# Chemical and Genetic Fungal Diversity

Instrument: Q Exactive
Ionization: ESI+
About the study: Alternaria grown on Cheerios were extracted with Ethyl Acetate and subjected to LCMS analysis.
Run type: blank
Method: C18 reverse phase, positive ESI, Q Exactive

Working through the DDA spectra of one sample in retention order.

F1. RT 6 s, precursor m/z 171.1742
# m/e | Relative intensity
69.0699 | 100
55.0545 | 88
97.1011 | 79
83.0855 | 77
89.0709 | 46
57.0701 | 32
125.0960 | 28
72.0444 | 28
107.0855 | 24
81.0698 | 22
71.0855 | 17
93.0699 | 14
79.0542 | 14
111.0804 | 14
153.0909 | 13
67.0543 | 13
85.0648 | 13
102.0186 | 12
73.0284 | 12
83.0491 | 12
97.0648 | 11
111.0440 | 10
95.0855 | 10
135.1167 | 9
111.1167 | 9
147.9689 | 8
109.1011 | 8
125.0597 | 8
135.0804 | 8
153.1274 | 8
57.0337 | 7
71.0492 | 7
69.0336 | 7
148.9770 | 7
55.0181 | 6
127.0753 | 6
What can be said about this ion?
C11H23O+; most likely C11H22O as [M+H]+. No structure assigned.
Fragment ions: 111.1167 C8H15+ (C3H8O lost) | 109.1011 C8H13+ (C3H10O lost) | 97.1011 C7H13+ (C4H10O lost) | 85.0648 C5H9O+ (C6H14 lost) | 83.0855 C6H11+ (C5H12O lost) | 81.0698 C6H9+ (C5H14O lost) | 71.0855 C5H11+ | 71.0492 C4H7O+ | 69.0699 C5H9+ | 67.0543 C5H7+ | 57.0701 C4H9+ | 57.0337 C3H5O+ | 55.0545 C4H7+

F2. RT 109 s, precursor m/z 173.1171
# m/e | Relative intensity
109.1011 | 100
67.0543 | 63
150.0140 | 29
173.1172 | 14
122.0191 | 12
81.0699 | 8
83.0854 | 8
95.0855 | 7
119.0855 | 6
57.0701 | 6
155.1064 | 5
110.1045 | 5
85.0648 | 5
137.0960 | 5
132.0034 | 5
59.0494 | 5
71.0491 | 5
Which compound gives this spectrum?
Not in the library, but it fragments like FA 9:2 offset by +18.0106 = +H2O. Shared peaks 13, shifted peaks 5. That gives C9H17O3+. The link is tentative.
Fragment ions: 173.1172 C9H17O3+ (precursor) | 155.1064 C9H15O2+ (H2O lost) | 137.0960 C9H13O+ (2 H2O lost) | 119.0855 C9H11+ (3 H2O lost) | 109.1011 C8H13+ (CH2O2 + H2O lost) | 95.0855 C7H11+ (C2H6O3 lost) | 85.0648 C5H9O+ (C4H8O2 lost) | 83.0854 C6H11+ (C3H6O3 lost) | 81.0699 C6H9+ (C3H8O3 lost) | 71.0491 C4H7O+ | 67.0543 C5H7+ | 59.0494 C3H7O+ | 57.0701 C4H9+

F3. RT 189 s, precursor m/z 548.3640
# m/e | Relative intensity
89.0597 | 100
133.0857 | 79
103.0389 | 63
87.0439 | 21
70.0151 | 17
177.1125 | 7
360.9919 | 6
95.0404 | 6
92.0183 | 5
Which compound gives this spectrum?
C24H54NO12+; most likely C24H50O12 as [M+NH4]+. No structure assigned.
Fragment ions: 177.1125 C8H17O4+ | 133.0857 C6H13O3+ | 103.0389 C4H7O3+ | 89.0597 C4H9O2+ | 87.0439 C4H7O2+

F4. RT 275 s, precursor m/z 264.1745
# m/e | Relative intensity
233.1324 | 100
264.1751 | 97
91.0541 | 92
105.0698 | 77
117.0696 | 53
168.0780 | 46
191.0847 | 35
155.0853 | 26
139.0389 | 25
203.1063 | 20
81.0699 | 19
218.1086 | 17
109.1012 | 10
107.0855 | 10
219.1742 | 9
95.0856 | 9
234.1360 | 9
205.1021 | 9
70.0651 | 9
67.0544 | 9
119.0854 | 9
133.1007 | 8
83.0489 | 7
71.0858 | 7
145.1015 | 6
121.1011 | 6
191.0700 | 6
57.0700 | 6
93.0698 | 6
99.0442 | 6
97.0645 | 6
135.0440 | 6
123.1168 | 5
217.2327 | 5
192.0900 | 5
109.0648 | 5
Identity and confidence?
The ion is C19H22N+.
Fragment ions: 264.1751 C19H22N+ (precursor) | 233.1324 C18H17+ (CH5N lost) | 218.1086 C17H14+• | 191.0847 C15H11+ (C4H11N lost) | 155.0853 C12H11+ | 145.1015 C11H13+ | 133.1007 C10H13+ | 123.1168 C9H15+ | 121.1011 C9H13+ | 119.0854 C9H11+ | 117.0696 C9H9+ | 109.1012 C8H13+ | 107.0855 C8H11+ | 105.0698 C8H9+ | 95.0856 C7H11+ | 93.0698 C7H9+ | 91.0541 C7H7+ | 81.0699 C6H9+ | 71.0858 C5H11+ | 70.0651 C4H8N+ | 67.0544 C5H7+ | 57.0700 C4H9+

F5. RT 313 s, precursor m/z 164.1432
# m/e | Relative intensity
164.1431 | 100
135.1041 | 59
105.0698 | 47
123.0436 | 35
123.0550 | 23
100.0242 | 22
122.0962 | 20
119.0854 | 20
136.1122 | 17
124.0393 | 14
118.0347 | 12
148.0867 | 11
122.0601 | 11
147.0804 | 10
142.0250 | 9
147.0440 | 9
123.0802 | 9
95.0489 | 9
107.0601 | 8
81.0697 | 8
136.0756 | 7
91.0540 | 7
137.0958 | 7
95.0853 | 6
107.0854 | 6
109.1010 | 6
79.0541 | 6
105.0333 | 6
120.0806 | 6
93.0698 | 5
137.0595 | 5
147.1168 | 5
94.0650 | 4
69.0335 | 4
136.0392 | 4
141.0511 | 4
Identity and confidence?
C11H18N+; most likely C11H17N as [M+H]+. No structure assigned.
Fragment ions: 164.1431 C11H18N+ (precursor) | 147.1168 C11H15+ (NH3 lost) | 136.1122 C9H14N+ (C2H4 lost) | 135.1041 C9H13N+• | 122.0962 C8H12N+ (C3H6 lost) | 120.0806 C8H10N+ (C3H8 lost) | 119.0854 C9H11+ (C2H7N lost) | 109.1010 C8H13+ (C3H5N lost) | 107.0854 C8H11+ (C3H7N lost) | 105.0698 C8H9+ (C3H9N lost) | 95.0853 C7H11+ (C4H7N lost) | 94.0650 C6H8N+ (C5H10 lost) | 93.0698 C7H9+ (C4H9N lost) | 91.0540 C7H7+ (C4H11N lost) | 81.0697 C6H9+ (C5H9N lost) | 79.0541 C6H7+ (C5H11N lost)

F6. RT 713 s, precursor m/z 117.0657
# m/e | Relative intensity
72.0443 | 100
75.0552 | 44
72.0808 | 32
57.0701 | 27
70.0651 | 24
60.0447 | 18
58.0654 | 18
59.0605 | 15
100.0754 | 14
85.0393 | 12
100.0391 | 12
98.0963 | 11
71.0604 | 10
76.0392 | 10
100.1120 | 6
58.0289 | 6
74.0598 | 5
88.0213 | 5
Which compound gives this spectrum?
C4H9N2O2+; most likely C4H8N2O2 as [M+H]+. No structure assigned.
Fragment ions: 100.0391 C4H6NO2+ (NH3 lost) | 85.0393 C3H5N2O+ (CH4O lost) | 76.0392 C2H6NO2+ (C2H3N lost) | 75.0552 C2H7N2O+ (C2H2O lost) | 74.0598 C3H8NO+ (HNCO lost) | 72.0443 C3H6NO+ (CH3NO lost) | 71.0604 C3H7N2+ (CH2O2 lost) | 60.0447 C2H6NO+ (C2H3NO lost) | 59.0605 C2H7N2+ (C2H2O2 lost) | 58.0654 C3H8N+ (CHNO2 lost) | 58.0289 C2H4NO+ (C2H5NO lost)

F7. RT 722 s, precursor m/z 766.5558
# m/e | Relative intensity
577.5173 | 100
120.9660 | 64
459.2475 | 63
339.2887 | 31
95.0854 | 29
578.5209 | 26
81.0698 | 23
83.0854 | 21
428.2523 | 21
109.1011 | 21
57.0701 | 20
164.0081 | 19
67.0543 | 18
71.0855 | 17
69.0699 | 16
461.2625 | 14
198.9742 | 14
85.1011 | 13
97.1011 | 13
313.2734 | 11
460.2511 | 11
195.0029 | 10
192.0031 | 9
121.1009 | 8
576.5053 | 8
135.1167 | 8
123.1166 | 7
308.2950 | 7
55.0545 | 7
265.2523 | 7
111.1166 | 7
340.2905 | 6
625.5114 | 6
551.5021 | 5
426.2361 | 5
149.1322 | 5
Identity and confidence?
PG 34:1, C40H77O10P, [M+NH4]+; phosphatidylglycerol (or its isomer BMP) by its class-specific fragments.
Fragment ions: 577.5173 C37H69O4+ | 551.5021 C35H67O4+ | 339.2887 C21H39O3+ | 313.2734 C19H37O3+ | 308.2950 C20H38NO+ | 265.2523 C18H33O+ | 149.1322 C11H17+ | 135.1167 C10H15+ | 123.1166 C9H15+ | 121.1009 C9H13+ | 111.1166 C8H15+ | 109.1011 C8H13+ | 97.1011 C7H13+ | 95.0854 C7H11+ | 85.1011 C6H13+ | 83.0854 C6H11+ | 81.0698 C6H9+ | 71.0855 C5H11+ | 69.0699 C5H9+ | 67.0543 C5H7+ | 57.0701 C4H9+ | 55.0545 C4H7+
